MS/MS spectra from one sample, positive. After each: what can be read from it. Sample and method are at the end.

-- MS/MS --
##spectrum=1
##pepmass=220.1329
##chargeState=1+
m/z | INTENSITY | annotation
90.0555 | 4 | C3H8NO2+
110.0599 | 1 | C6H8NO+
116.0342 | 1 | 
120.0809 | 1 | C8H10N+
122.0594 | 1 | C7H8NO+ (loss of C6H10O)
124.0760 | 2 | C7H10NO+ (loss of C6H8O)
132.0807 | 1 | C9H10N+ (loss of C4H8O2)
136.0751 | 1 | C8H10NO+ (loss of C5H8O)
138.0912 | 1 | C8H12NO+ (loss of C5H6O)
144.0797 | 1 | 
145.0883 | 1 | C10H11N+•
146.0959 | 1 | C10H12N+ (loss of C3H6O2)
147.0552 | 1 | 
147.1034 | 1 | 
149.0703 | 1 | 
156.1022 | 2 | C8H14NO2+ (loss of C5H4)
160.0750 | 1 | 
160.1117 | 1 | C11H14N+ (loss of C2H4O2)
161.0701 | 1 | 
161.1194 | 1 | C11H15N+•
172.1121 | 1 | C12H14N+ (loss of CH4O2)
174.0907 | 1 | C11H12NO+ (loss of C2H6O)
174.1273 | 5 | C12H16N+ (loss of CH2O2)
175.0860 | 1 | 
176.0821 | 1 | 
176.1185 | 1 | 
176.1429 | 1 | C12H18N+ (loss of CO2)
177.1017 | 1 | 
184.0965 | 1 | 
192.1002 | 1 | 
202.0833 | 2 | 
202.1053 | 1 | 
202.1219 | 5 | 
203.0813 | 1 | 
220.1327 | 100 | C13H18NO2+ precursor
Composition C13H18NO2+; not identified further. Confidence 0.98. Eluted at 2.1 min.
Possible structures for C13H17NO2 [M+H]+ (probability): Pethidinic acid, CN1CCC(C(=O)O)(c2ccccc2)CC1: 0.11; something else: 0.89

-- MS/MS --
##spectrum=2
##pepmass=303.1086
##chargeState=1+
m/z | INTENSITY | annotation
95.0245 | 4 | C4H3N2O+
96.0448 | 52 | C5H6NO+
113.0348 | 100 | C4H5N2O2+
114.0555 | 3 | 
208.0716 | 73 | C9H10N3O3+ (loss of C5H5NO)
285.1219 | 4 | 
Formula C14H14N4O4 ([M+H]+), rings plus double bonds: 10. No structure assigned. Eluted at 2.0 min.

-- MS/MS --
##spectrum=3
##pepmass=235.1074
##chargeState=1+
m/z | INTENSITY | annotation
81.0705 | 1 | C6H9+
84.9603 | 2 | 
105.0704 | 2 | C8H9+
107.0858 | 1 | C8H11+
109.0652 | 1 | C7H9O+
119.0856 | 3 | C9H11+
133.1012 | 2 | C10H13+
138.0664 | 1 | 
145.1015 | 1 | C11H13+ (loss of CH2N2O3)
147.0801 | 2 | C10H11O+ (loss of C2H4N2O2)
148.0758 | 1 | C9H10NO+ (loss of C3H5NO2)
149.0710 | 2 | C8H9N2O+ (loss of C4H6O2)
159.0919 | 1 | C10H11N2+ (loss of C2H4O3)
161.0960 | 3 | C11H13O+ (loss of CH2N2O2)
161.1330 | 1 | 
171.1177 | 1 | 
174.0909 | 1 | C11H12NO+ (loss of CH3NO2)
175.0870 | 2 | C10H11N2O+ (loss of C2H4O2)
175.1116 | 2 | 
176.0695 | 4 | 
177.1030 | 1 | C10H13N2O+ (loss of C2H2O2)
189.0885 | 1 | 
189.1032 | 3 | C11H13N2O+ (loss of CH2O2)
189.1274 | 2 | 
190.0862 | 4 | C11H12NO2+ (loss of CH3NO)
190.1222 | 1 | 
191.1172 | 2 | C11H15N2O+ (loss of CO2)
192.1016 | 1 | C11H14NO2+ (loss of HNCO)
207.1139 | 1 | C11H15N2O2+ (loss of CO)
216.9511 | 2 | 
217.0968 | 13 | C12H13N2O2+ (loss of H2O)
217.1595 | 1 | 
218.0603 | 1 | 
218.0810 | 1 | C12H12NO3+ (loss of NH3)
218.0947 | 1 | 
235.1086 | 100 | C12H15N2O3+ precursor
Composition C12H15N2O3+; not identified further. Confidence 0.99. Eluted at 1.4 min.

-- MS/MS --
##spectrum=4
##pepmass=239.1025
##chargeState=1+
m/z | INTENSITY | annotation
83.0608 | 1 | C4H7N2+
84.0813 | 1 | C5H10N+
84.9602 | 1 | 
89.0602 | 1 | C4H9O2+
93.0704 | 1 | C7H9+
100.0761 | 1 | C5H10NO+
113.0713 | 1 | C5H9N2O+
125.0599 | 1 | C7H9O2+
127.0869 | 1 | C6H11N2O+
135.0915 | 1 | C8H11N2+
136.0757 | 1 | C8H10NO+
137.0967 | 1 | C9H13O+
149.1075 | 1 | C9H13N2+ (loss of C2H2O4)
150.0913 | 1 | C9H12NO+ (loss of C2H3NO3)
151.0863 | 1 | C8H11N2O+ (loss of C3H4O3)
151.1234 | 2 | C9H15N2+ (loss of C2O4)
152.0708 | 1 | C8H10NO2+ (loss of C3H5NO2)
153.0657 | 3 | C7H9N2O2+ (loss of C4H6O2)
165.1029 | 1 | C9H13N2O+ (loss of C2H2O3)
167.1178 | 1 | C9H15N2O+ (loss of C2O3)
169.0970 | 1 | C8H13N2O2+ (loss of C3H2O2)
177.1023 | 1 | C10H13N2O+ (loss of CH2O3)
177.1388 | 1 | 
179.0814 | 2 | C9H11N2O2+ (loss of C2H4O2)
181.0972 | 1 | C9H13N2O2+ (loss of C2H2O2)
193.0971 | 4 | C10H13N2O2+ (loss of CH2O2)
193.1350 | 3 | 
194.0810 | 2 | C10H12NO3+ (loss of CH3NO)
194.1292 | 2 | 
195.1130 | 1 | C10H15N2O2+ (loss of CO2)
211.1075 | 13 | C10H15N2O3+ (loss of CO)
221.0921 | 4 | C11H13N2O3+ (loss of H2O)
221.1292 | 4 | 
222.0757 | 1 | C11H12NO4+ (loss of NH3)
222.1243 | 1 | 
239.1026 | 100 | C11H15N2O4+ precursor
Composition C11H15N2O4+; not identified further. Confidence 0.99. Eluted at 1.2 min.

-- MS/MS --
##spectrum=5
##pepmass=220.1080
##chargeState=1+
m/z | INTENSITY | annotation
84.9603 | 5 | 
88.0762 | 8 | C4H10NO+
95.0607 | 2 | C5H7N2+
97.0653 | 2 | C6H9O+
98.0604 | 3 | C5H8NO+
99.0444 | 1 | C5H7O2+
101.0599 | 2 | C5H9O2+
102.0551 | 2 | C4H8NO2+
102.0918 | 6 | 
110.0603 | 1 | C6H8NO+
111.0443 | 1 | C6H7O2+
113.0598 | 3 | C6H9O2+
124.0395 | 2 | C6H6NO2+ (loss of C5H8N2)
126.0552 | 2 | C6H8NO2+ (loss of C5H6N2)
132.0808 | 1 | C9H10N+ (loss of C2H4N2O2)
132.1021 | 5 | 
135.0546 | 2 | C7H7N2O+ (loss of C4H7NO)
137.0710 | 2 | C7H9N2O+ (loss of C4H5NO)
140.1070 | 1 | 
146.1174 | 3 | 
148.0615 | 7 | 
160.0753 | 2 | C10H10NO+ (loss of CH4N2O)
161.0701 | 4 | 
163.0865 | 2 | C9H11N2O+ (loss of C2H3NO)
174.0910 | 2 | 
175.0864 | 13 | C10H11N2O+ (loss of CH3NO)
176.1182 | 3 | C10H14N3+ (loss of CO2)
177.1019 | 2 | C10H13N2O+ (loss of HNCO)
178.0976 | 2 | C9H12N3O+ (loss of C2H2O)
189.0662 | 5 | C10H9N2O2+ (loss of CH5N)
196.9700 | 3 | 
202.0980 | 7 | C11H12N3O+ (loss of H2O)
203.0813 | 12 | C11H11N2O2+ (loss of NH3)
214.9037 | 3 | 
214.9799 | 2 | 
220.1083 | 100 | C11H14N3O2+ precursor
C11H14N3O2+; most likely C11H13N3O2 as [M+H]+. No structure assigned. Confidence 0.72. Eluted at 1.0 min.

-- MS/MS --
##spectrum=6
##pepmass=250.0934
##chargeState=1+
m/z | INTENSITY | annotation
148.0618 | 16 | C6H6N5+
167.0816 | 6 | C8H11N2O2+ (loss of C2HN3O)
175.0860 | 2 | 
186.0771 | 5 | C9H8N5+ (loss of CH2O2 + H2O)
188.1070 | 2 | 
191.0809 | 3 | 
204.0871 | 5 | 
205.0966 | 5 | 
214.0726 | 2 | 
222.1240 | 3 | 
232.0829 | 100 | C10H10N5O2+ (loss of H2O)
232.1067 | 6 | 
233.0911 | 5 | 
250.0931 | 23 | C10H12N5O3+ precursor
C10H12N5O3+; most likely C10H11N5O3 as [M+H]+. No structure assigned. Confidence 0.93. Eluted at 1.1 min.
Possible structures for C10H11N5O3 [M+H]+ (probability): O=C(O)C(=CCNc1ncnc2nc[nH]c12)CO (in silico): 0.08; 8,5'-Cyclo-2'-deoxyadenosine, Nc1ncnc2c1nc1n2C2CC(O)C(O2)C1O: 0.06; something else: 0.86

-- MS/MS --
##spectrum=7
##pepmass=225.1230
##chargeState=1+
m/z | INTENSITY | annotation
95.0856 | 4 | C7H11+
96.0442 | 2 | C5H6NO+
98.0599 | 4 | C5H8NO+
99.0443 | 2 | C5H7O2+
100.0757 | 2 | C5H10NO+
109.1011 | 2 | C8H13+
110.0599 | 3 | C6H8NO+
113.0709 | 3 | C5H9N2O+
119.0851 | 2 | C9H11+
124.0751 | 4 | C7H10NO+
125.0708 | 3 | C6H9N2O+
125.1068 | 2 | C7H13N2+
128.0699 | 4 | C6H10NO2+ (loss of C5H7NO)
133.1008 | 2 | C10H13+ (loss of CH4N2O3)
136.0754 | 2 | C8H10NO+ (loss of C3H7NO2)
137.1066 | 3 | C8H13N2+ (loss of C3H4O3)
138.0907 | 4 | C8H12NO+ (loss of C3H5NO2)
141.1020 | 2 | C7H13N2O+ (loss of C4H4O2)
153.1015 | 4 | C8H13N2O+ (loss of C3H4O2)
154.1338 | 10 | 
162.0905 | 3 | 
163.1223 | 2 | C10H15N2+ (loss of CH2O3)
165.0655 | 3 | C8H9N2O2+ (loss of C3H8O)
165.1013 | 5 | 
166.0863 | 5 | C9H12NO2+ (loss of C2H5NO)
179.0822 | 2 | C9H11N2O2+ (loss of C2H6O)
179.1185 | 10 | C10H15N2O+ (loss of CH2O2)
180.1008 | 5 | 
182.1295 | 10 | 
183.1116 | 2 | 
189.1018 | 3 | C11H13N2O+ (loss of 2 H2O)
197.1263 | 3 | 
207.1134 | 22 | C11H15N2O2+ (loss of H2O)
208.0960 | 4 | 
211.0702 | 5 | 
225.1224 | 100 | C11H17N2O3+ precursor
Composition C11H17N2O3+; not identified further. Confidence 0.99. Eluted at 1.8 min.

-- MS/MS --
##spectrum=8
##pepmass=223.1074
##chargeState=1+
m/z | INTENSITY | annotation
84.9601 | 2 | 
93.0702 | 2 | C7H9+
95.0860 | 2 | C7H11+
107.0856 | 3 | C8H11+
110.0602 | 2 | C6H8NO+
121.1015 | 2 | C9H13+
123.0809 | 2 | C8H11O+
124.0758 | 2 | C7H10NO+ (loss of C4H5NO2)
125.0708 | 2 | C6H9N2O+ (loss of C5H6O2)
133.1014 | 2 | C10H13+ (loss of CH2N2O3)
135.0801 | 4 | C9H11O+ (loss of C2H4N2O2)
135.0909 | 2 | 
136.0753 | 3 | C8H10NO+ (loss of C3H5NO2)
137.0706 | 2 | C7H9N2O+ (loss of C4H6O2)
150.0916 | 3 | C9H12NO+ (loss of C2H3NO2)
152.0700 | 2 | C8H10NO2+ (loss of C3H5NO)
153.1021 | 2 | C8H13N2O+ (loss of C3H2O2)
160.0754 | 5 | C10H10NO+ (loss of CH5NO2)
162.0907 | 4 | C10H12NO+ (loss of CH3NO2)
163.0750 | 2 | C10H11O2+ (loss of CH4N2O)
163.0864 | 4 | C9H11N2O+ (loss of C2H4O2)
163.1113 | 3 | 
164.0708 | 5 | C9H10NO2+ (loss of C2H5NO)
167.1177 | 2 | C9H15N2O+ (loss of C2O2)
177.0890 | 2 | 
177.1029 | 5 | C10H13N2O+ (loss of CH2O2)
177.1269 | 3 | 
178.0856 | 8 | C10H12NO2+ (loss of CH3NO)
179.0808 | 2 | 
179.1180 | 2 | C10H15N2O+ (loss of CO2)
181.0971 | 3 | C9H13N2O2+ (loss of C2H2O)
188.0701 | 4 | C11H10NO2+ (loss of H2O + NH3)
195.1121 | 6 | 
205.0972 | 27 | C11H13N2O2+ (loss of H2O)
206.0806 | 9 | C11H12NO3+ (loss of NH3)
223.1076 | 100 | C11H15N2O3+ precursor
Composition C11H15N2O3+; not identified further. Confidence 1.00. Eluted at 1.8 min.

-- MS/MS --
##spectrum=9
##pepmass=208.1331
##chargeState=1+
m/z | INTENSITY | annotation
79.0549 | 3 | C6H7+
103.0546 | 19 | C8H7+
107.0494 | 11 | C7H7O+
121.0649 | 1 | 
131.0492 | 39 | C9H7O+ (loss of C3H11NO)
148.0758 | 1 | 
149.0597 | 9 | C9H9O2+ (loss of C3H9N)
162.0905 | 1 | 
163.0860 | 1 | 
166.0720 | 3 | 
166.0863 | 1 | 
190.0851 | 2 | 
190.1001 | 2 | 
191.0816 | 1 | 
208.1329 | 100 | C12H18NO2+ precursor
Composition C12H18NO2+; not identified further. Confidence 1.00. Eluted at 2.2 min.

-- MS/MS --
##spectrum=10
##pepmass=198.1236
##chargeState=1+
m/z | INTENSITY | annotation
82.0657 | 17 | C5H8N+
85.0767 | 5 | C4H9N2+
96.0814 | 13 | C6H10N+
100.0762 | 6 | C5H10NO+ (loss of C4H6N2O)
110.0967 | 90 | C7H12N+ (loss of C2H4N2O2)
111.0805 | 17 | C7H11O+ (loss of C2H5N3O)
112.0759 | 9 | C6H10NO+ (loss of C3H6N2O)
114.0917 | 8 | C6H12NO+ (loss of C3H4N2O)
122.0602 | 9 | C7H8NO+ (loss of C2H8N2O)
124.0760 | 24 | C7H10NO+ (loss of C2H6N2O)
125.0712 | 6 | C6H9N2O+ (loss of C3H7NO)
125.1074 | 14 | C7H13N2+ (loss of C2H3NO2)
128.1071 | 23 | C7H14NO+ (loss of C2H2N2O)
128.9859 | 6 | 
137.1079 | 5 | C8H13N2+ (loss of CH3NO2)
138.0915 | 9 | C8H12NO+ (loss of CH4N2O)
138.1029 | 7 | C7H12N3+ (loss of C2H4O2)
139.0755 | 13 | C8H11O2+ (loss of CH5N3)
139.0865 | 13 | C7H11N2O+ (loss of C2H5NO)
140.0707 | 7 | C7H10NO2+ (loss of C2H6N2)
140.0820 | 6 | C6H10N3O+ (loss of C3H6O)
140.1070 | 56 | C8H14NO+ (loss of CH2N2O)
141.1025 | 6 | C7H13N2O+ (loss of C2H3NO)
150.0548 | 20 | 
153.1021 | 69 | C8H13N2O+ (loss of CH3NO)
155.0813 | 6 | C7H11N2O2+ (loss of C2H5N)
156.1017 | 8 | C8H14NO2+ (loss of CH2N2)
156.9806 | 6 | 
166.0983 | 6 | C8H12N3O+ (loss of CH4O)
167.0821 | 6 | C8H11N2O2+ (loss of CH5N)
174.9915 | 49 | 
180.1133 | 17 | C9H14N3O+ (loss of H2O)
180.1377 | 31 | 
181.0972 | 68 | C9H13N2O2+ (loss of NH3)
193.0020 | 40 | 
198.1246 | 100 | C9H16N3O2+ precursor
Composition C9H16N3O2+; not identified further. Confidence 0.96. Eluted at 1.0 min.

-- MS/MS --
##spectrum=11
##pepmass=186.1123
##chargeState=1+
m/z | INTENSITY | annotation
82.0657 | 1 | 
84.0812 | 1 | 
93.0702 | 1 | 
95.0496 | 1 | 
100.0761 | 3 | C5H10NO+ (loss of C4H6O2)
110.0604 | 4 | C6H8NO+ (loss of C3H8O2)
112.0760 | 20 | C6H10NO+ (loss of C3H6O2)
126.0554 | 2 | 
126.0914 | 24 | C7H12NO+ (loss of C2H4O2)
128.0707 | 51 | C6H10NO2+ (loss of C3H6O)
168.1018 | 22 | C9H14NO2+ (loss of H2O)
186.1124 | 100 | C9H16NO3+ precursor
Composition C9H16NO3+; not identified further. Confidence 1.00. Eluted at 1.8 min.

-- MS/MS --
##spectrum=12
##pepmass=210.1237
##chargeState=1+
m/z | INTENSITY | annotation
84.9603 | 2 | 
94.0659 | 3 | C6H8N+
96.0451 | 2 | C5H6NO+
96.0816 | 2 | C6H10N+
107.0609 | 2 | C6H7N2+
110.0608 | 3 | C6H8NO+
112.0510 | 2 | C4H6N3O+ (loss of C6H10O)
113.0713 | 3 | C5H9N2O+ (loss of C5H7NO)
120.0814 | 3 | C8H10N+ (loss of C2H6N2O2)
122.0606 | 3 | C7H8NO+ (loss of C3H8N2O)
123.0922 | 4 | C7H11N2+ (loss of C3H5NO2)
124.0761 | 3 | C7H10NO+ (loss of C3H6N2O)
125.0715 | 4 | C6H9N2O+ (loss of C4H7NO)
127.0507 | 2 | C5H7N2O2+ (loss of C5H9N)
127.0867 | 8 | C6H11N2O+ (loss of C4H5NO)
136.0761 | 3 | C8H10NO+ (loss of C2H6N2O)
137.1078 | 2 | C8H13N2+ (loss of C2H3NO2)
138.0555 | 3 | C7H8NO2+ (loss of C3H8N2)
138.1030 | 3 | C7H12N3+ (loss of C3H4O2)
139.0871 | 2 | C7H11N2O+ (loss of C3H5NO)
148.0762 | 2 | C9H10NO+ (loss of CH6N2O)
150.0555 | 4 | C8H8NO2+ (loss of C2H8N2)
150.0667 | 4 | C7H8N3O+ (loss of C3H8O)
150.0915 | 2 | C9H12NO+ (loss of CH4N2O)
150.1022 | 2 | C8H12N3+ (loss of C2H4O2)
151.0865 | 11 | C8H11N2O+ (loss of C2H5NO)
152.0706 | 2 | C8H10NO2+ (loss of C2H6N2)
164.1071 | 2 | 
165.0662 | 2 | C8H9N2O2+ (loss of C2H7N)
165.1022 | 32 | C9H13N2O+ (loss of CH3NO)
167.1015 | 2 | 
182.1288 | 19 | C9H16N3O+ (loss of CO)
192.1007 | 3 | 
192.1157 | 10 | 
193.0968 | 5 | C10H13N2O2+ (loss of NH3)
210.1252 | 100 | C10H16N3O2+ precursor
C10H16N3O2+; most likely C10H15N3O2 as [M+H]+. No structure assigned. Confidence 0.84. Eluted at 1.0 min.

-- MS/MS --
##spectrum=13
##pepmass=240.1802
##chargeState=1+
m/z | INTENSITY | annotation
84.0815 | 2 | 
84.9603 | 3 | 
89.0602 | 60 | C4H9O2+
98.0605 | 6 | 
107.0707 | 7 | C4H11O3+
110.0606 | 2 | 
124.0759 | 3 | 
133.0860 | 36 | 
151.0965 | 6 | C6H15O4+ (loss of C4H11NO)
152.0706 | 3 | 
153.1018 | 5 | 
167.1182 | 3 | 
177.1133 | 6 | C8H17O4+ (loss of C2H9NO)
179.0826 | 2 | 
180.1136 | 4 | 
181.0970 | 7 | 
194.1173 | 2 | 
195.0760 | 2 | 
195.1234 | 100 | C8H19O5+ (loss of C2H7N)
196.1457 | 2 | 
198.1241 | 4 | 
212.1409 | 2 | 
222.1267 | 4 | 
223.1078 | 9 | 
C10H26NO5+; most likely C10H22O5 as [M+NH4]+. No structure assigned. Likely class: Organooxygen compounds. Confidence 0.90. Eluted at 2.0 min.
Possible structures for C10H22O5 [M+NH4]+ (probability): 3,6,9,12-Tetraoxatetradecan-1-ol, CCOCCOCCOCCOCCO: 0.43; something else: 0.57

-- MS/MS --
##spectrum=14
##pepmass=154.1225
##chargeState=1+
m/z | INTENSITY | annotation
79.0546 | 2 | C6H7+ (loss of C3H9NO)
82.0656 | 4 | C5H8N+ (loss of C4H8O)
84.0813 | 2 | C5H10N+ (loss of C4H6O)
94.0657 | 7 | C6H8N+ (loss of C3H8O)
95.0606 | 5 | 
96.0812 | 15 | C6H10N+ (loss of C3H6O)
97.0763 | 4 | 
97.0887 | 2 | 
98.0604 | 2 | C5H8NO+ (loss of C4H8)
100.0386 | 2 | 
102.0220 | 2 | 
108.0445 | 3 | 
108.0808 | 4 | C7H10N+ (loss of C2H6O)
109.0652 | 2 | C7H9O+ (loss of C2H7N)
109.0762 | 2 | 
110.0604 | 3 | C6H8NO+ (loss of C3H8)
110.0966 | 3 | C7H12N+ (loss of C2H4O)
111.0556 | 2 | 
111.0919 | 4 | 
112.0761 | 14 | C6H10NO+ (loss of C3H6)
112.0868 | 5 | 
112.1123 | 24 | C7H14N+ (loss of C2H2O)
122.0601 | 6 | 
123.0805 | 4 | C8H11O+ (loss of CH5N)
126.0550 | 5 | 
126.0912 | 5 | C7H12NO+ (loss of C2H4)
127.0502 | 2 | 
130.9818 | 6 | 
131.0201 | 2 | 
136.0390 | 4 | 
136.0754 | 7 | 
136.0867 | 18 | 
136.1117 | 3 | C9H14N+ (loss of H2O)
137.0708 | 3 | 
141.0655 | 7 | 
154.1225 | 100 | C9H16NO+ precursor
Composition C9H16NO+; not identified further. Confidence 0.99. Eluted at 1.0 min.
Possible structures for C9H15NO [M+H]+ (probability): Pseudopelletierine, CN1C2CCCC1CC(=O)C2: 0.32; 2-methyl-4-ethyl-5-propyloxazole, CCCc1oc(C)nc1CC: 0.04; something else: 0.64

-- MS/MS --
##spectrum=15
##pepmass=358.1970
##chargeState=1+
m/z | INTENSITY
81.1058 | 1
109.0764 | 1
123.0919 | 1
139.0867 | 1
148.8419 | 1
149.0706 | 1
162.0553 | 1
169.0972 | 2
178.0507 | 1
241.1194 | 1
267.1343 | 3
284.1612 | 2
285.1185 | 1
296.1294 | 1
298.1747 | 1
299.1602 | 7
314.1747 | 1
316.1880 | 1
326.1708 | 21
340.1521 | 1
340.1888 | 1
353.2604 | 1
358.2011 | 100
Unknown. Eluted at 1.3 min.

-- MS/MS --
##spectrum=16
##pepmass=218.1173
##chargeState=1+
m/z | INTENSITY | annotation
83.0495 | 1 | 
97.0650 | 1 | C6H9O+
98.0601 | 1 | C5H8NO+
111.0440 | 1 | 
122.0599 | 1 | C7H8NO+ (loss of C6H8O)
126.0551 | 3 | C6H8NO2+ (loss of C7H8)
134.0595 | 1 | C8H8NO+ (loss of C5H8O)
138.0548 | 1 | C7H8NO2+ (loss of C6H8)
140.0702 | 1 | C7H10NO2+ (loss of C6H6)
144.0804 | 1 | C10H10N+ (loss of C3H6O2)
152.0702 | 1 | 
154.0861 | 7 | C8H12NO2+ (loss of C5H4)
157.0882 | 1 | 
158.0961 | 2 | C11H12N+ (loss of C2H4O2)
159.0555 | 1 | 
159.1042 | 16 | C11H13N+•
161.0705 | 1 | 
168.0650 | 1 | 
168.1015 | 1 | 
172.1117 | 5 | C12H14N+ (loss of CH2O2)
173.0702 | 1 | 
173.1193 | 1 | 
174.1271 | 1 | C12H16N+ (loss of CO2)
175.0854 | 1 | 
187.0506 | 1 | 
190.0853 | 1 | 
200.0813 | 1 | 
200.1061 | 2 | 
201.0654 | 3 | 
203.0933 | 1 | 
218.1170 | 100 | C13H16NO2+ precursor
C13H16NO2+; most likely C13H15NO2 as [M+H]+. No structure assigned. Likely class: Indoles and derivatives. Confidence 0.94. Eluted at 2.3 min.

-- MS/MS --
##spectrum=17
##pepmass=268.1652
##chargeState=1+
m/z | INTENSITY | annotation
124.0756 | 2 | C7H10NO+
125.1074 | 2 | C7H13N2+
136.0618 | 1 | 
136.0756 | 1 | C8H10NO+
137.0949 | 2 | C7H11N3+•
138.1026 | 2 | C7H12N3+
139.0875 | 1 | C7H11N2O+
141.0660 | 1 | C6H9N2O2+
152.0569 | 2 | 
163.0868 | 1 | C9H11N2O+
166.0858 | 1 | C9H12NO2+
166.0979 | 5 | C8H12N3O+
167.0816 | 1 | C8H11N2O2+
169.0974 | 1 | C8H13N2O2+ (loss of C5H9NO)
178.0866 | 1 | C10H12NO2+ (loss of C3H10N2O)
181.0973 | 2 | C9H13N2O2+ (loss of C4H9NO)
195.1128 | 1 | C10H15N2O2+ (loss of C3H7NO)
205.0974 | 1 | C11H13N2O2+ (loss of C2H9NO)
207.1126 | 1 | C11H15N2O2+ (loss of C2H7NO)
208.1078 | 2 | C10H14N3O2+ (loss of C3H8O)
209.0927 | 1 | C10H13N2O3+ (loss of C3H9N)
210.1240 | 8 | C10H16N3O2+ (loss of C3H6O)
222.1239 | 1 | C11H16N3O2+ (loss of C2H6O)
222.1619 | 1 | 
223.1073 | 13 | C11H15N2O3+ (loss of C2H7N)
223.1437 | 1 | C12H19N2O2+ (loss of CH3NO)
232.1102 | 1 | 
233.0922 | 1 | 
237.1237 | 2 | C12H17N2O3+ (loss of CH5N)
238.0528 | 1 | 
240.1364 | 1 | 
250.1215 | 4 | 
250.1540 | 2 | 
251.1022 | 4 | 
251.1394 | 3 | C13H19N2O3+ (loss of NH3)
268.1653 | 100 | C13H22N3O3+ precursor
Composition C13H22N3O3+; not identified further. Confidence 0.96. Eluted at 1.7 min.

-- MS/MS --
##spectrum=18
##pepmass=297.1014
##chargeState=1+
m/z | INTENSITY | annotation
81.0452 | 5 | C4H5N2+
84.0813 | 2 | 
122.0715 | 100 | C6H8N3+
123.0798 | 3 | 
150.0538 | 2 | 
150.0660 | 2 | 
182.0791 | 2 | 
188.1189 | 3 | 
205.1450 | 3 | 
207.1130 | 3 | 
217.1042 | 4 | 
233.0898 | 2 | 
252.1336 | 5 | 
253.1321 | 3 | 
269.1063 | 10 | C11H17N4O2S+ (loss of CO)
279.1367 | 5 | 
279.1720 | 2 | 
280.1279 | 3 | 
297.1011 | 54 | C12H17N4O3S+ precursor
Composition C12H17N4O3S+; not identified further. Likely class: Diazines. Confidence 0.98. Eluted at 1.2 min.

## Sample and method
Source given for the study: environmental samples
MS platform: Q Exactive
Preparation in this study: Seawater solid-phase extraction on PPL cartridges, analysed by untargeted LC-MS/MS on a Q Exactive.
Extract: PPL solid-phase extraction
Material: coastal sea water DOM
Title: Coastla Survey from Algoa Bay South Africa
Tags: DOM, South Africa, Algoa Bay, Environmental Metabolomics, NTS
